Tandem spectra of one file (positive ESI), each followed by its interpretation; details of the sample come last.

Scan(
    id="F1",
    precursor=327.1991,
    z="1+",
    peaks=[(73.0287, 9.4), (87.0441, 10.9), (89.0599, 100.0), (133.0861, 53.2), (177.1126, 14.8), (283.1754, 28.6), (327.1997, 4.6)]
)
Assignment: [M+H]+ of C14H30O8: heptaethylene glycol, OCCOCCOCCOCCOCCOCCOCCO. Likely class: Organooxygen compounds. Eluted at 0.0 min.
Chance of each structure for C14H30O8 [M+H]+: heptaethylene glycol, OCCOCCOCCOCCOCCOCCOCCO, p=99%; none of these, p=1%
Peaks: 327.1997 C14H31O8+ (precursor); 283.1754 C12H27O7+ (C2H4O lost); 177.1126 C8H17O4+ (piece *CCOCCOCCOCCO); 133.0861 C6H13O3+ (piece *CCOCCOCCO); 89.0599 C4H9O2+ (piece *CCOCCO); 87.0441 C4H7O2+; 73.0287 C3H5O2+

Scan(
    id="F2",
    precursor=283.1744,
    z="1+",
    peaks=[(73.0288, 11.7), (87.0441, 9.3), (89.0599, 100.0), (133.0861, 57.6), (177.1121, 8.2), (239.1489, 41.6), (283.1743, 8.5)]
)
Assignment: [M+H]+, C12H26O7, OCCOCCOCCOCCOCCOCCO, Hexaethylene glycol [level 2]. Class: Organic oxygen compounds / Organooxygen compounds. Possibly an in-source product of F1. Eluted at 0.1 min.
Peaks: 283.1743 C12H27O7+ (precursor); 239.1489 C10H23O6+ (C2H4O lost); 177.1121 C8H17O4+ (piece *CCOCCOCCOCCO); 133.0861 C6H13O3+ (piece *CCOCCOCCO); 89.0599 C4H9O2+ (piece *CCOCCO); 87.0441 C4H7O2+

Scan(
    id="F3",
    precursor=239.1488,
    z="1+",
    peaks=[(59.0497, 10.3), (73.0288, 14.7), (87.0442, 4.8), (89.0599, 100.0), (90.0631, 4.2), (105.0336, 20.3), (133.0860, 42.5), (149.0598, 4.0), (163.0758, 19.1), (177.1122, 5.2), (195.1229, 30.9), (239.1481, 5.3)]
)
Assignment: Ion formula C10H23O6+; adduct and structure open. Likely class: Organooxygen compounds. Possibly formed in the source. Eluted at 0.2 min.
Peaks: 239.1481 C10H23O6+ (precursor); 195.1229 C8H19O5+ (C2H4O lost); 177.1122 C8H17O4+ (C2H6O2 lost); 133.0860 C6H13O3+; 105.0336 C7H5O+; 89.0599 C4H9O2+; 87.0442 C4H7O2+; 73.0288 C3H5O2+; 59.0497 C3H7O+

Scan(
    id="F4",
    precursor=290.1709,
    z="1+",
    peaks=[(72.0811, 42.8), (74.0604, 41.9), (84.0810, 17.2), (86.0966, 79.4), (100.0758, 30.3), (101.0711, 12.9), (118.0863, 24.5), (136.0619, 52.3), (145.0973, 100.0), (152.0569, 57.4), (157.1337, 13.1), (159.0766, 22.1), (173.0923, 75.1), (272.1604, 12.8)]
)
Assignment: Ion C12H24N3O5+, likely [M+H]+ of C12H23N3O5; structure open. Eluted at 0.5 min.
Peaks: 272.1604 C12H22N3O4+ (H2O lost); 173.0923 C7H13N2O3+; 159.0766 C6H11N2O3+; 157.1337 C8H17N2O+; 145.0973 C6H13N2O2+; 118.0863 C5H12NO2+; 101.0711 C4H9N2O+; 100.0758 C5H10NO+; 86.0966 C5H12N+; 84.0810 C5H10N+; 74.0604 C3H8NO+; 72.0811 C4H10N+

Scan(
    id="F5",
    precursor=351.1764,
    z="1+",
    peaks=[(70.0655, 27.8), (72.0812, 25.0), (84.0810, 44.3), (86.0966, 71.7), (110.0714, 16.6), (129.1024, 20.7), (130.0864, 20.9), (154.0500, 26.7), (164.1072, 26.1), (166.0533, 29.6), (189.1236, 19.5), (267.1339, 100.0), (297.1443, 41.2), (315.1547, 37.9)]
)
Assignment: Ion C14H27N2O8+, likely [M+H]+ of C14H26N2O8; structure open. Likely class: Carboxylic acids and derivatives. Eluted at 0.5 min.
Chance of each structure for C14H26N2O8 [M+H]+: CC(C)CC(NCC(=O)C(O)C(O)C(O)CO)C(=O)NCC(=O)O (in silico), p=10%; CC(C)CC(NC(C=O)C(O)C(O)C(O)CO)C(=O)NCC(=O)O (in silico), p=3%; none of these, p=87%
Peaks: 315.1547 C14H23N2O6+ (2 H2O lost); 297.1443 C14H21N2O5+ (3 H2O lost); 267.1339 C13H19N2O4+ (CH8O4 lost); 189.1236 C8H17N2O3+; 166.0533 C11H6N2+•; 164.1072 C10H14NO+; 154.0500 C7H8NO3+; 130.0864 C6H12NO2+; 129.1024 C6H13N2O+; 86.0966 C5H12N+; 84.0810 C5H10N+; 72.0812 C4H10N+; 70.0655 C4H8N+

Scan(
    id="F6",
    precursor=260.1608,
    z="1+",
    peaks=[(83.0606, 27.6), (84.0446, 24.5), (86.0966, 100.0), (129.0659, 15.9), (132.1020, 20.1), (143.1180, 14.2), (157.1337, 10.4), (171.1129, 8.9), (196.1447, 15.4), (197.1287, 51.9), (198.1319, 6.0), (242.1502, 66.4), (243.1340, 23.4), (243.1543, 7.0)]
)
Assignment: Ion C11H22N3O4+, likely [M+H]+ of C11H21N3O4; structure open. Likely class: Carboxylic acids and derivatives. Eluted at 0.6 min.
Chance of each structure for C11H21N3O4 [M+H]+: Gln-Ile, CCC(C)C(NC(=O)C(N)CCC(N)=O)C(=O)O, p=10%; Gln-Leu, CC(C)CC(NC(=O)C(N)CCC(N)=O)C(=O)O, p=6%; none of these, p=84%
Peaks: 243.1340 C11H19N2O4+ (NH3 lost); 242.1502 C11H20N3O3+ (H2O lost); 197.1287 C10H17N2O2+ (CH5NO2 lost); 196.1447 C10H18N3O+ (CH2O2 + H2O lost); 171.1129 C8H15N2O2+ (C3H7NO2 lost); 157.1337 C8H17N2O+; 143.1180 C7H15N2O+; 132.1020 C6H14NO2+; 129.0659 C5H9N2O2+; 86.0966 C5H12N+; 84.0446 C4H6NO+; 83.0606 C4H7N2+

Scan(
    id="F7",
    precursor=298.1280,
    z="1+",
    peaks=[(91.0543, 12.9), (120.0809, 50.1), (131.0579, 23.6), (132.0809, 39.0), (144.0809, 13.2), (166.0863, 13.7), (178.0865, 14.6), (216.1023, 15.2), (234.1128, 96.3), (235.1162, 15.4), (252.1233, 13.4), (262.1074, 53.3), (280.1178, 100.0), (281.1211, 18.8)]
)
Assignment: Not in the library, but it fragments like a known compound (O=CC(NC(Cc1ccccc1)C(=O)O)C(O)C(O)C(O)CO) offset by -30.0106 = -CH2O. That gives C14H19NO6 ([M+H]+). The formula is firmer than the structure. Eluted at 0.6 min.
Peaks: 280.1178 C14H18NO5+ (H2O lost); 262.1074 C14H16NO4+ (2 H2O lost); 252.1233 C13H18NO4+ (CH2O2 lost); 234.1128 C13H16NO3+ (CH2O2 + H2O lost); 216.1023 C13H14NO2+ (CH6O4 lost); 178.0865 C10H12NO2+; 166.0863 C9H12NO2+; 144.0809 C10H10N+; 132.0809 C9H10N+; 91.0543 C7H7+

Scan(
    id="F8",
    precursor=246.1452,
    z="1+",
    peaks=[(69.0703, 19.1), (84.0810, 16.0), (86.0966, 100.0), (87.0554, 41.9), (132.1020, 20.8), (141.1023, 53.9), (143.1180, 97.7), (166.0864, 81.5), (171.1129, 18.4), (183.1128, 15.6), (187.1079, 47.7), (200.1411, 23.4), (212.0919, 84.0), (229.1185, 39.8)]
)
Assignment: Ion C10H20N3O4+, likely [M+H]+ of C10H19N3O4; structure open. Likely class: Carboxylic acids and derivatives. Eluted at 0.6 min.
Peaks: 229.1185 C10H17N2O4+ (NH3 lost); 187.1079 C8H15N2O3+ (C2H5NO lost); 183.1128 C9H15N2O2+ (CH5NO2 lost); 171.1129 C8H15N2O2+ (C2H5NO2 lost); 166.0864 C9H12NO2+ (CH8N2O2 lost); 143.1180 C7H15N2O+; 141.1023 C7H13N2O+; 132.1020 C6H14NO2+; 87.0554 C3H7N2O+; 86.0966 C5H12N+; 84.0810 C5H10N+; 69.0703 C5H9+

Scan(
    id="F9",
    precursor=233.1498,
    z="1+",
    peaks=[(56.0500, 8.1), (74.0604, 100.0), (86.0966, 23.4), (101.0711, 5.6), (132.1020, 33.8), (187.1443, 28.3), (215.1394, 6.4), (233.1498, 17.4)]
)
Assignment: Ion formula C10H21N2O4+; adduct and structure open. Likely class: Carboxylic acids and derivatives. Eluted at 0.6 min.
Peaks: 233.1498 C10H21N2O4+ (precursor); 215.1394 C10H19N2O3+ (H2O lost); 187.1443 C9H19N2O2+ (CH2O2 lost); 132.1020 C6H14NO2+; 101.0711 C4H9N2O+; 86.0966 C5H12N+; 74.0604 C3H8NO+; 56.0500 C3H6N+

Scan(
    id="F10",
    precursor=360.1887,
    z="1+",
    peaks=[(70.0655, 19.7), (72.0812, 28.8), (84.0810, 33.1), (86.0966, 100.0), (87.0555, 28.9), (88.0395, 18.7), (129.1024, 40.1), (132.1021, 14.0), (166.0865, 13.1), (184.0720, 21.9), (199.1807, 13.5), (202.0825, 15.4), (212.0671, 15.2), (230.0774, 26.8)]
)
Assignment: Ion C14H26N5O6+, likely [M+H]+ of C14H25N5O6; structure open. Likely class: Polypeptides. Eluted at 0.7 min.
Chance of each structure for C14H25N5O6 [M+H]+: Asn-Asn-Ile, CCC(C)C(NC(=O)C(CC(N)=O)NC(=O)C(N)CC(N)=O)C(=O)O, p=20%; Asn-Asn-Leu, CC(C)CC(NC(=O)C(CC(N)=O)NC(=O)C(N)CC(N)=O)C(=O)O, p=6%; none of these, p=74%
Peaks: 230.0774 C8H12N3O5+; 212.0671 C8H10N3O4+; 202.0825 C7H12N3O4+; 199.1807 C11H23N2O+; 184.0720 C7H10N3O3+; 166.0865 C9H12NO2+; 132.1021 C6H14NO2+; 129.1024 C6H13N2O+; 88.0395 C3H6NO2+; 87.0555 C3H7N2O+; 86.0966 C5H12N+; 84.0810 C5H10N+; 72.0812 C4H10N+; 70.0655 C4H8N+

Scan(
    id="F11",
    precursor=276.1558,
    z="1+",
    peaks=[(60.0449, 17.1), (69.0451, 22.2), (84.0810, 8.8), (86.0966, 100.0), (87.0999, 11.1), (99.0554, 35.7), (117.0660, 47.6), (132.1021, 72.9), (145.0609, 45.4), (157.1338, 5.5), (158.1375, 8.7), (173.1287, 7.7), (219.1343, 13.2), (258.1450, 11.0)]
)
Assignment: Ion C11H22N3O5+, likely [M+H]+ of C11H21N3O5; structure open. Likely class: Carboxylic acids and derivatives. Eluted at 0.7 min.
Chance of each structure for C11H21N3O5 [M+H]+: Gly-Ser-Leu, CC(C)CC(NC(=O)C(CO)NC(=O)CN)C(=O)O, p=41%; Gly-Ser-Ile, CCC(C)C(NC(=O)C(CO)NC(=O)CN)C(=O)O, p=6%; none of these, p=53%
Peaks: 258.1450 C11H20N3O4+ (H2O lost); 219.1343 C9H19N2O4+ (C2H3NO lost); 173.1287 C8H17N2O2+; 157.1338 C8H17N2O+; 145.0609 C5H9N2O3+; 132.1021 C6H14NO2+; 117.0660 C4H9N2O2+; 99.0554 C4H7N2O+; 86.0966 C5H12N+; 84.0810 C5H10N+; 69.0451 C3H5N2+; 60.0449 C2H6NO+

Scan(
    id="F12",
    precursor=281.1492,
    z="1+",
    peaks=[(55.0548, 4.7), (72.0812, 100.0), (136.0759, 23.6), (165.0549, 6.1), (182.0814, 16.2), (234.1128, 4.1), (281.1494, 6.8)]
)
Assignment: Putatively Val-Tyr (C14H20N2O4, [M+H]+): CC(C)C(N)C(=O)NC(Cc1ccc(O)cc1)C(=O)O. Class: Organic acids and derivatives / Carboxylic acids and derivatives. Eluted at 0.7 min.
Peaks: 281.1494 C14H21N2O4+ (precursor); 182.0814 C9H12NO3+ (piece *NC(Cc1ccc(O)cc1)C(=O)O); 165.0549 C9H9O3+ (piece *C(Cc1ccc(O)cc1)C(=O)O); 136.0759 C8H10NO+ tyrosine immonium; 72.0812 C4H10N+ valine immonium; 55.0548 C4H7+

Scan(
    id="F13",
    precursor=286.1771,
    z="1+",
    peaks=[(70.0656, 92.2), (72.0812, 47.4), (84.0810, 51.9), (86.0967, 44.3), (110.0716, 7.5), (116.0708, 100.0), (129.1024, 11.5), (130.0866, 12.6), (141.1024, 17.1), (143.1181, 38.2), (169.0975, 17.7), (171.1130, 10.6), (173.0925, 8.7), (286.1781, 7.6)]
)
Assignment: Ion C13H24N3O4+, likely [M+H]+ of C13H23N3O4; structure open. Likely class: Carboxylic acids and derivatives. Eluted at 0.7 min.
Chance of each structure for C13H23N3O4 [M+H]+: Ala-Val-Pro, CC(N)C(=O)NC(C(=O)N1CCCC1C(=O)O)C(C)C, p=30%; none of these, p=70%
Peaks: 286.1781 C13H24N3O4+ (precursor); 173.0925 C7H13N2O3+; 171.1130 C8H15N2O2+; 169.0975 C8H13N2O2+; 143.1181 C7H15N2O+; 141.1024 C7H13N2O+; 130.0866 C6H12NO2+; 129.1024 C6H13N2O+; 116.0708 C5H10NO2+; 110.0716 C5H8N3+; 86.0967 C5H12N+; 84.0810 C5H10N+; 72.0812 C4H10N+; 70.0656 C4H8N+

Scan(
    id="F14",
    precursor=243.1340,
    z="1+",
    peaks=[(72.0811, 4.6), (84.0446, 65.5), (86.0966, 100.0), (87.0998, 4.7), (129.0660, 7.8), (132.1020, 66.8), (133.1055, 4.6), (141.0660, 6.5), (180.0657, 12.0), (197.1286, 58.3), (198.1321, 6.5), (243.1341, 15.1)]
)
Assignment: Ion formula C11H19N2O4+; adduct and structure open. Likely class: Carboxylic acids and derivatives. Eluted at 0.7 min.
Peaks: 243.1341 C11H19N2O4+ (precursor); 197.1286 C10H17N2O2+ (CH2O2 lost); 180.0657 C9H10NO3+ (C2H9NO lost); 141.0660 C6H9N2O2+; 132.1020 C6H14NO2+; 129.0660 C5H9N2O2+; 86.0966 C5H12N+; 84.0446 C4H6NO+; 72.0811 C4H10N+

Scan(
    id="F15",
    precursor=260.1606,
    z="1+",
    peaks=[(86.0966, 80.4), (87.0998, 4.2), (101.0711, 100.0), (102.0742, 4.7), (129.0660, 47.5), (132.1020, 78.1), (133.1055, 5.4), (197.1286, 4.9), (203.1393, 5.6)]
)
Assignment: Ion C11H22N3O4+, likely [M+H]+ of C11H21N3O4; structure open. Likely class: Carboxylic acids and derivatives. Eluted at 0.8 min.
Peaks: 203.1393 C9H19N2O3+ (C2H3NO lost); 197.1286 C10H17N2O2+ (CH5NO2 lost); 132.1020 C6H14NO2+; 129.0660 C5H9N2O2+; 101.0711 C4H9N2O+; 86.0966 C5H12N+

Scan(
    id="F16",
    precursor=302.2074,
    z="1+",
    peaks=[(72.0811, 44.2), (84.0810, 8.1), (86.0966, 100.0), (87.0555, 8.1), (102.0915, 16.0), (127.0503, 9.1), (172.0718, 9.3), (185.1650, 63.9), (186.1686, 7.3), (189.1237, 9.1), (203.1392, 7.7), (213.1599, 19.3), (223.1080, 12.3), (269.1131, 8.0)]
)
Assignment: Ion C14H28N3O4+, likely [M+H]+ of C14H27N3O4; structure open. Likely class: Polypeptides. Eluted at 0.8 min.
Chance of each structure for C14H27N3O4 [M+H]+: Ile-Val-Ala, CCC(C)C(N)C(=O)NC(C(=O)NC(C)C(=O)O)C(C)C, p=6%; Val-Ile-Ala, CCC(C)C(NC(=O)C(N)C(C)C)C(=O)NC(C)C(=O)O, p=4%; none of these, p=90%
Peaks: 213.1599 C11H21N2O2+ (C3H7NO2 lost); 203.1392 C9H19N2O3+ (C5H9NO lost); 189.1237 C8H17N2O3+; 185.1650 C10H21N2O+; 172.0718 C6H10N3O3+; 127.0503 C5H7N2O2+; 102.0915 C5H12NO+; 87.0555 C3H7N2O+; 86.0966 C5H12N+; 84.0810 C5H10N+; 72.0811 C4H10N+

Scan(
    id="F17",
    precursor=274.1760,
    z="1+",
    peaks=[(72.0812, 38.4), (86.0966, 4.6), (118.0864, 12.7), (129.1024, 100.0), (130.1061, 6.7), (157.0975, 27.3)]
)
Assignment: Ion C12H24N3O4+, likely [M+H]+ of C12H23N3O4; structure open. Eluted at 0.9 min.
Chance of each structure for C12H23N3O4 [M+H]+: Gly-Val-Val, CC(C)C(NC(=O)C(NC(=O)CN)C(C)C)C(=O)O, p=45%; Val-Gly-Val, CC(C)C(N)C(=O)NCC(=O)NC(C(=O)O)C(C)C, p=5%; none of these, p=50%
Peaks: 157.0975 C7H13N2O2+; 129.1024 C6H13N2O+; 118.0864 C5H12NO2+; 86.0966 C5H12N+; 72.0812 C4H10N+

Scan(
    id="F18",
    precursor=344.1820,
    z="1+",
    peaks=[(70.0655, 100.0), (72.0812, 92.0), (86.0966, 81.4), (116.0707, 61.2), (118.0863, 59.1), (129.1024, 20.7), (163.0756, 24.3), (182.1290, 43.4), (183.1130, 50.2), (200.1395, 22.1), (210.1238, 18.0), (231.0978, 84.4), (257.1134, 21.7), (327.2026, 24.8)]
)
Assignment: Ion C15H26N3O6+, likely [M+H]+ of C15H25N3O6; structure open. Likely class: Polypeptides. Eluted at 0.9 min.
Chance of each structure for C15H25N3O6 [M+H]+: Ile-Asp-Pro, CCC(C)C(N)C(=O)NC(CC(=O)O)C(=O)N1CCCC1C(=O)O, p=49%; Leu-Asp-Pro, CC(C)CC(N)C(=O)NC(CC(=O)O)C(=O)N1CCCC1C(=O)O, p=11%; none of these, p=40%
Peaks: 257.1134 C11H17N2O5+ (C4H9NO lost); 231.0978 C9H15N2O5+; 210.1238 C10H16N3O2+; 200.1395 C9H18N3O2+; 183.1130 C9H15N2O2+; 182.1290 C9H16N3O+; 163.0756 C10H11O2+; 129.1024 C6H13N2O+; 118.0863 C5H12NO2+; 116.0707 C5H10NO2+; 86.0966 C5H12N+; 72.0812 C4H10N+; 70.0655 C4H8N+

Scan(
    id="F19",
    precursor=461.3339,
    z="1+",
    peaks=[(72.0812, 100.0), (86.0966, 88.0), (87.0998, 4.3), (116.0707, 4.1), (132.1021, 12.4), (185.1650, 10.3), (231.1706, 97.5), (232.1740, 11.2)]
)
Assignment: Ion formula C22H45N4O6+; adduct and structure open. Likely class: Carboxylic acids and derivatives. Eluted at 1.0 min.
Peaks: 231.1706 C11H23N2O3+; 185.1650 C10H21N2O+; 132.1021 C6H14NO2+; 116.0707 C5H10NO2+; 86.0966 C5H12N+; 72.0812 C4H10N+

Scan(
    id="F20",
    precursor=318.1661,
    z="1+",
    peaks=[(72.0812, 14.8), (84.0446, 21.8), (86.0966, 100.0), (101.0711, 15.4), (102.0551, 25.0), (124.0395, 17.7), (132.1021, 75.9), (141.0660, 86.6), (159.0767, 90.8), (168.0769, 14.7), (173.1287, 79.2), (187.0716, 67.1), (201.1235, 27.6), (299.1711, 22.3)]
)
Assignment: Ion C13H24N3O6+, likely [M+H]+ of C13H23N3O6; structure open. Eluted at 1.0 min.
Peaks: 201.1235 C9H17N2O3+; 187.0716 C7H11N2O4+; 173.1287 C8H17N2O2+; 168.0769 C7H10N3O2+; 159.0767 C6H11N2O3+; 141.0660 C6H9N2O2+; 132.1021 C6H14NO2+; 124.0395 C6H6NO2+; 102.0551 C4H8NO2+; 101.0711 C4H9N2O+; 86.0966 C5H12N+; 84.0446 C4H6NO+; 72.0812 C4H10N+

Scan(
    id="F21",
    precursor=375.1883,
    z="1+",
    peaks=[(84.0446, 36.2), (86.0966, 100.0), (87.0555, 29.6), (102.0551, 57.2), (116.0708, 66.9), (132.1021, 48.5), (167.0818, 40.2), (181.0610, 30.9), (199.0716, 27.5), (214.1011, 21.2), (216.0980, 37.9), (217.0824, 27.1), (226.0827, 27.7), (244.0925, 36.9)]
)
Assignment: Ion C15H27N4O7+, likely [M+H]+ of C15H26N4O7; structure open. Eluted at 1.0 min.
Chance of each structure for C15H26N4O7 [M+H]+: Asn-Glu-Ile, CCC(C)C(NC(=O)C(CCC(=O)O)NC(=O)C(N)CC(N)=O)C(=O)O, p=9%; Asn-Glu-Leu, CC(C)CC(NC(=O)C(CCC(=O)O)NC(=O)C(N)CC(N)=O)C(=O)O, p=6%; none of these, p=85%
Peaks: 244.0925 C9H14N3O5+; 226.0827 C9H12N3O4+; 217.0824 C8H13N2O5+; 216.0980 C8H14N3O4+; 199.0716 C8H11N2O4+; 181.0610 C8H9N2O3+; 167.0818 C8H11N2O2+; 132.1021 C6H14NO2+; 116.0708 C5H10NO2+; 102.0551 C4H8NO2+; 87.0555 C3H7N2O+; 86.0966 C5H12N+; 84.0446 C4H6NO+

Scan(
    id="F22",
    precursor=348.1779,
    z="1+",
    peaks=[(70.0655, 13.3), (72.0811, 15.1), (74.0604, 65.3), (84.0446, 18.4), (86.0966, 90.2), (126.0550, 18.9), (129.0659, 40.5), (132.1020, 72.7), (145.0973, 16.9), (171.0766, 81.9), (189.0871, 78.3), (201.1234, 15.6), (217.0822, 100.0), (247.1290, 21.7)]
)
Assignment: Ion C14H26N3O7+, likely [M+H]+ of C14H25N3O7; structure open. Eluted at 1.1 min.
Peaks: 247.1290 C10H19N2O5+; 217.0822 C8H13N2O5+; 201.1234 C9H17N2O3+; 189.0871 C7H13N2O4+; 171.0766 C7H11N2O3+; 145.0973 C6H13N2O2+; 132.1020 C6H14NO2+; 129.0659 C5H9N2O2+; 126.0550 C6H8NO2+; 86.0966 C5H12N+; 84.0446 C4H6NO+; 74.0604 C3H8NO+; 72.0811 C4H10N+; 70.0655 C4H8N+

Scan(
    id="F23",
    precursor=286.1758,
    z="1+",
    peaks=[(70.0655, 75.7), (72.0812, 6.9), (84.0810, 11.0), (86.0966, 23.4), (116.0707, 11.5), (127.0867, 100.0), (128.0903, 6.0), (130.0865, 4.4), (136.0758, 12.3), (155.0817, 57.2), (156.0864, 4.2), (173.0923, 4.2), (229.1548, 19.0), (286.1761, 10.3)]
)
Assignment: Ion C13H24N3O4+, likely [M+H]+ of C13H23N3O4; structure open. Eluted at 1.1 min.
Chance of each structure for C13H23N3O4 [M+H]+: Gly-Pro-Ile, CCC(C)C(NC(=O)C1CCCN1C(=O)CN)C(=O)O, p=15%; Gly-Pro-Leu, CC(C)CC(NC(=O)C1CCCN1C(=O)CN)C(=O)O, p=10%; none of these, p=75%
Peaks: 286.1761 C13H24N3O4+ (precursor); 229.1548 C11H21N2O3+ (C2H3NO lost); 173.0923 C7H13N2O3+; 155.0817 C7H11N2O2+; 136.0758 C8H10NO+; 130.0865 C6H12NO2+; 127.0867 C6H11N2O+; 116.0707 C5H10NO2+; 86.0966 C5H12N+; 84.0810 C5H10N+; 72.0812 C4H10N+; 70.0655 C4H8N+

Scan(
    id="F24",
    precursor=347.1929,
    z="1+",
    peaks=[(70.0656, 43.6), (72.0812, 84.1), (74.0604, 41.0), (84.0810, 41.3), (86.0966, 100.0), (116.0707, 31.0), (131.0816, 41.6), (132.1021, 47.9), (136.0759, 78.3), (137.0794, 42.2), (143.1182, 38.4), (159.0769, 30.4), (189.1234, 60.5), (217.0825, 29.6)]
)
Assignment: Ion C14H27N4O6+, likely [M+H]+ of C14H26N4O6; structure open. Likely class: Polypeptides. Eluted at 1.1 min.
Peaks: 217.0825 C8H13N2O5+; 189.1234 C8H17N2O3+; 159.0769 C6H11N2O3+; 143.1182 C7H15N2O+; 136.0759 C8H10NO+; 132.1021 C6H14NO2+; 131.0816 C5H11N2O2+; 116.0707 C5H10NO2+; 86.0966 C5H12N+; 84.0810 C5H10N+; 74.0604 C3H8NO+; 72.0812 C4H10N+; 70.0656 C4H8N+

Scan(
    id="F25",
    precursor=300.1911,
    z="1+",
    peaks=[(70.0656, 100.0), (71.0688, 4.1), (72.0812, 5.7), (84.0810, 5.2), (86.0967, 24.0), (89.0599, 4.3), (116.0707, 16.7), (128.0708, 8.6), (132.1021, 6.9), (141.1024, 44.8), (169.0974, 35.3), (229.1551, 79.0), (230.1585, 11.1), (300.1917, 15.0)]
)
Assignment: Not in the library, but it fragments like diprotin A (CCC(C)C(N)C(=O)N1CCCC1C(=O)NC(C(=O)O)C(C)CC) offset by -42.0470 = -C3H6. Formula C14H25N3O4, [M+H]+. The formula is firmer than the structure. Eluted at 1.2 min.
Peaks: 300.1917 C14H26N3O4+ (precursor); 229.1551 C11H21N2O3+ (C3H5NO lost); 169.0974 C8H13N2O2+; 141.1024 C7H13N2O+; 132.1021 C6H14NO2+; 116.0707 C5H10NO2+; 86.0967 C5H12N+; 84.0810 C5H10N+; 72.0812 C4H10N+; 70.0656 C4H8N+

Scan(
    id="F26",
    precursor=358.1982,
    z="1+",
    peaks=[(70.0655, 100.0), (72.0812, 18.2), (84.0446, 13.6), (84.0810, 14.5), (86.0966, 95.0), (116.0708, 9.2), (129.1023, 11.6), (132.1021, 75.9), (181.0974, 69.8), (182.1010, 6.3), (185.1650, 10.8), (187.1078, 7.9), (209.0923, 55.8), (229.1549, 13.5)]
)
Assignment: Ion C16H28N3O6+, likely [M+H]+ of C16H27N3O6; structure open. Likely class: Carboxylic acids and derivatives. Eluted at 1.3 min.
Chance of each structure for C16H27N3O6 [M+H]+: Pro-Glu-Ile, CCC(C)C(NC(=O)C(CCC(=O)O)NC(=O)C1CCCN1)C(=O)O, p=12%; Glu-Ile-Pro, CCC(C)C(NC(=O)C(N)CCC(=O)O)C(=O)N1CCCC1C(=O)O, p=3%; none of these, p=85%
Peaks: 229.1549 C11H21N2O3+; 209.0923 C10H13N2O3+; 187.1078 C8H15N2O3+; 185.1650 C10H21N2O+; 181.0974 C9H13N2O2+; 132.1021 C6H14NO2+; 129.1023 C6H13N2O+; 116.0708 C5H10NO2+; 86.0966 C5H12N+; 84.0810 C5H10N+; 84.0446 C4H6NO+; 72.0812 C4H10N+; 70.0655 C4H8N+

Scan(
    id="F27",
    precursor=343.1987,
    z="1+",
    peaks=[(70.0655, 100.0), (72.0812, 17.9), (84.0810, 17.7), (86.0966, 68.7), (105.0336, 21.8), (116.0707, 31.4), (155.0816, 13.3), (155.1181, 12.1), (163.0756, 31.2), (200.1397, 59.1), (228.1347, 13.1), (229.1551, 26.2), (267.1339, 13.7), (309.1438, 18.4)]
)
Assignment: Ion C15H27N4O5+, likely [M+H]+ of C15H26N4O5; structure open. Likely class: Carboxylic acids and derivatives. Eluted at 1.4 min.
Chance of each structure for C15H26N4O5 [M+H]+: Asn-Ile-Pro, CCC(C)C(NC(=O)C(N)CC(N)=O)C(=O)N1CCCC1C(=O)O, p=12%; Asn-Leu-Pro, CC(C)CC(NC(=O)C(N)CC(N)=O)C(=O)N1CCCC1C(=O)O, p=6%; none of these, p=82%
Peaks: 267.1339 C13H19N2O4+ (C2H8N2O lost); 229.1551 C11H21N2O3+; 228.1347 C10H18N3O3+; 200.1397 C9H18N3O2+; 163.0756 C10H11O2+; 155.1181 C8H15N2O+; 155.0816 C7H11N2O2+; 116.0707 C5H10NO2+; 105.0336 C7H5O+; 86.0966 C5H12N+; 84.0810 C5H10N+; 72.0812 C4H10N+; 70.0655 C4H8N+

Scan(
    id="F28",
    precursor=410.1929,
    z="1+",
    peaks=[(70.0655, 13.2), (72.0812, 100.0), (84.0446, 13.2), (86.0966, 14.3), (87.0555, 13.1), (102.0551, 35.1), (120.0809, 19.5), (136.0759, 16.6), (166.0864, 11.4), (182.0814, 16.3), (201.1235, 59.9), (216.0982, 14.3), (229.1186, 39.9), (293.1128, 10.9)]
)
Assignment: Ion C19H28N3O7+, likely [M+H]+ of C19H27N3O7; structure open. Likely class: Polypeptides. Eluted at 1.5 min.
Chance of each structure for C19H27N3O7 [M+H]+: Val-Glu-Tyr, CC(C)C(N)C(=O)NC(CCC(=O)O)C(=O)NC(Cc1ccc(O)cc1)C(=O)O, p=48%; Glu-Val-Tyr, CC(C)C(NC(=O)C(N)CCC(=O)O)C(=O)NC(Cc1ccc(O)cc1)C(=O)O, p=8%; none of these, p=44%
Peaks: 293.1128 C14H17N2O5+; 229.1186 C10H17N2O4+; 216.0982 C8H14N3O4+; 201.1235 C9H17N2O3+; 182.0814 C9H12NO3+; 166.0864 C9H12NO2+; 136.0759 C8H10NO+; 102.0551 C4H8NO2+; 87.0555 C3H7N2O+; 86.0966 C5H12N+; 84.0446 C4H6NO+; 72.0812 C4H10N+; 70.0655 C4H8N+

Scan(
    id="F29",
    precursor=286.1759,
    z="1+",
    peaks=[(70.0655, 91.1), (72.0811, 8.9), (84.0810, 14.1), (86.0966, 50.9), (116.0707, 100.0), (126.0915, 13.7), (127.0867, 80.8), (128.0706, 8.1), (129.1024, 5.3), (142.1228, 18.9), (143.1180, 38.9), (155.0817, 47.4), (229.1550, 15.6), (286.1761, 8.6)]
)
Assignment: Ion C13H24N3O4+, likely [M+H]+ of C13H23N3O4; structure open. Eluted at 1.5 min.
Chance of each structure for C13H23N3O4 [M+H]+: Gly-Pro-Ile, CCC(C)C(NC(=O)C1CCCN1C(=O)CN)C(=O)O, p=15%; Gly-Pro-Leu, CC(C)CC(NC(=O)C1CCCN1C(=O)CN)C(=O)O, p=10%; none of these, p=75%
Peaks: 286.1761 C13H24N3O4+ (precursor); 229.1550 C11H21N2O3+ (C2H3NO lost); 155.0817 C7H11N2O2+; 143.1180 C7H15N2O+; 142.1228 C8H16NO+; 129.1024 C6H13N2O+; 128.0706 C6H10NO2+; 127.0867 C6H11N2O+; 126.0915 C7H12NO+; 116.0707 C5H10NO2+; 86.0966 C5H12N+; 84.0810 C5H10N+; 72.0811 C4H10N+; 70.0655 C4H8N+

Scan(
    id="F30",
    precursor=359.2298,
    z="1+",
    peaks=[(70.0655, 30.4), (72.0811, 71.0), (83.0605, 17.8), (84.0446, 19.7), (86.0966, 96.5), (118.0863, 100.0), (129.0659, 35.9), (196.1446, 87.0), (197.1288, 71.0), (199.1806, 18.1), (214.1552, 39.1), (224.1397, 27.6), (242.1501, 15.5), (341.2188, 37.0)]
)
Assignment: Ion C16H31N4O5+, likely [M+H]+ of C16H30N4O5; structure open. Eluted at 1.6 min.
Chance of each structure for C16H30N4O5 [M+H]+: Gln-Leu-Val, CC(C)CC(NC(=O)C(N)CCC(N)=O)C(=O)NC(C(=O)O)C(C)C, p=12%; Gln-Ile-Val, CCC(C)C(NC(=O)C(N)CCC(N)=O)C(=O)NC(C(=O)O)C(C)C, p=8%; none of these, p=80%
Peaks: 341.2188 C16H29N4O4+ (H2O lost); 242.1501 C11H20N3O3+; 224.1397 C11H18N3O2+; 214.1552 C10H20N3O2+; 199.1806 C11H23N2O+; 197.1288 C10H17N2O2+; 196.1446 C10H18N3O+; 129.0659 C5H9N2O2+; 118.0863 C5H12NO2+; 86.0966 C5H12N+; 84.0446 C4H6NO+; 83.0605 C4H7N2+; 72.0811 C4H10N+; 70.0655 C4H8N+

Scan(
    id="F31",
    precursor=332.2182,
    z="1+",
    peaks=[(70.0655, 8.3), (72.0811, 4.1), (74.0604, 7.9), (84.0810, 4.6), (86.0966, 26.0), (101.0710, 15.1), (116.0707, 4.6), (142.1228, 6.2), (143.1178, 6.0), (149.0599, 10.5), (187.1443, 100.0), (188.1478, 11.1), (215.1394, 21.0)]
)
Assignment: Ion C15H30N3O5+, likely [M+H]+ of C15H29N3O5; structure open. Likely class: Carboxylic acids and derivatives. Eluted at 1.7 min.
Chance of each structure for C15H29N3O5 [M+H]+: Thr-Leu-Val, CC(C)CC(NC(=O)C(N)C(C)O)C(=O)NC(C(=O)O)C(C)C, p=16%; Thr-Ile-Val, CCC(C)C(NC(=O)C(N)C(C)O)C(=O)NC(C(=O)O)C(C)C, p=11%; none of these, p=73%
Peaks: 215.1394 C10H19N2O3+; 187.1443 C9H19N2O2+; 149.0599 C9H9O2+; 143.1178 C7H15N2O+; 142.1228 C8H16NO+; 116.0707 C5H10NO2+; 101.0710 C4H9N2O+; 86.0966 C5H12N+; 84.0810 C5H10N+; 74.0604 C3H8NO+; 72.0811 C4H10N+; 70.0655 C4H8N+

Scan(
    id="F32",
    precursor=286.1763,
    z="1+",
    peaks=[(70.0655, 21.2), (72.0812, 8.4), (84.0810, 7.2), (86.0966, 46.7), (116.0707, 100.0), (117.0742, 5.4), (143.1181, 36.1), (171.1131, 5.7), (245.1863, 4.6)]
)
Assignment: Ion C13H24N3O4+, likely [M+H]+ of C13H23N3O4; structure open. Likely class: Carboxylic acids and derivatives. Eluted at 1.8 min.
Chance of each structure for C13H23N3O4 [M+H]+: Gly-Ile-Pro, CCC(C)C(NC(=O)CN)C(=O)N1CCCC1C(=O)O, p=50%; Gly-Leu-Pro, CC(C)CC(NC(=O)CN)C(=O)N1CCCC1C(=O)O, p=7%; none of these, p=43%
Peaks: 171.1131 C8H15N2O2+; 143.1181 C7H15N2O+; 116.0707 C5H10NO2+; 86.0966 C5H12N+; 84.0810 C5H10N+; 72.0812 C4H10N+; 70.0655 C4H8N+

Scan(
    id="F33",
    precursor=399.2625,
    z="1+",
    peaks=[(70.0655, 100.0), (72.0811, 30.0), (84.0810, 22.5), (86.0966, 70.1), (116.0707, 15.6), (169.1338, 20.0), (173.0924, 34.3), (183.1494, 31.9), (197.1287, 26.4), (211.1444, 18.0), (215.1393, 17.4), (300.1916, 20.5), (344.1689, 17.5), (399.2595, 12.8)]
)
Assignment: Ion C19H35N4O5+, likely [M+H]+ of C19H34N4O5; structure open. Likely class: Polypeptides. Eluted at 1.8 min.
Peaks: 399.2595 C19H35N4O5+ (precursor); 300.1916 C14H26N3O4+ (C5H9NO lost); 215.1393 C10H19N2O3+; 211.1444 C11H19N2O2+; 197.1287 C10H17N2O2+; 183.1494 C10H19N2O+; 173.0924 C7H13N2O3+; 169.1338 C9H17N2O+; 116.0707 C5H10NO2+; 86.0966 C5H12N+; 84.0810 C5H10N+; 72.0811 C4H10N+; 70.0655 C4H8N+

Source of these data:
Organism: Mus musculus
Acquired on: QExactive
Time: 1 week
Material: feces
Strain: DBA/2J
Dataset: Mouse Paroxetine administration
